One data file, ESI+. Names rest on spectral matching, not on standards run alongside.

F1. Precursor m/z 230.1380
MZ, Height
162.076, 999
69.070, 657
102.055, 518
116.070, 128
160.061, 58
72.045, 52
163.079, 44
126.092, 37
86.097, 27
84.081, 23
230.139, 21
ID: Composition C11H20NO4+; not identified further. Elutes at 5.8 min. Energy setting: 30.
Peak assignments: m/z 230.139 precursor | m/z 162.076 C6H12NO4+ | m/z 160.061 C6H10NO4+ | m/z 116.070 C5H10NO2+ | m/z 102.055 C4H8NO2+ | m/z 72.045 C3H6NO+ | m/z 69.070 C5H9+

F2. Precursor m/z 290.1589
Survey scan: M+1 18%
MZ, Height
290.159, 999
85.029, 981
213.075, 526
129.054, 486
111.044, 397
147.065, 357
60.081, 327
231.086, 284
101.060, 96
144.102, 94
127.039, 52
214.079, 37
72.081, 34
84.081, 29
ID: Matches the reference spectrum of CAR 6:1;O2: C13H23NO6, ion [M+H]+. Elutes at 5.8 min. Energy setting: 30.
Peak assignments: m/z 290.159 precursor | m/z 231.086 C10H15O6+ | m/z 213.075 C10H13O5+ | m/z 144.102 C7H14NO2+ | m/z 129.054 C6H9O3+ | m/z 111.044 C6H7O2+ | m/z 85.029 C4H5O2+ | m/z 60.081 C3H10N+

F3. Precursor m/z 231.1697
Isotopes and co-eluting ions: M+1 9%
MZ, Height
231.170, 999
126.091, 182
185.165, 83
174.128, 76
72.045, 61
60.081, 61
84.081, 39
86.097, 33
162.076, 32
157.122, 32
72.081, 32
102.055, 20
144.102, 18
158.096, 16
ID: Composition C11H23N2O3+; not identified further. Elutes at 5.9 min. Energy setting: 30.
Peak assignments: m/z 231.170 precursor | m/z 185.165 C10H21N2O+ | m/z 157.122 C9H17O2+ | m/z 144.102 C7H14NO2+ | m/z 126.091 C7H12NO+ | m/z 102.055 C4H8NO2+ | m/z 86.097 C5H12N+ | m/z 84.081 C5H10N+ | m/z 72.081 C4H10N+ | m/z 72.045 C3H6NO+ | m/z 60.081 C3H10N+

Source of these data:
Organism: Mus musculus
MS platform: Thermo Q Exactive Orbitrap
This injection: method: positive mode; time: day 21 after surgery; treatment: unilateral ischemia-reperfusion (UIR); strain: C57BL/6; material: kidney
Study: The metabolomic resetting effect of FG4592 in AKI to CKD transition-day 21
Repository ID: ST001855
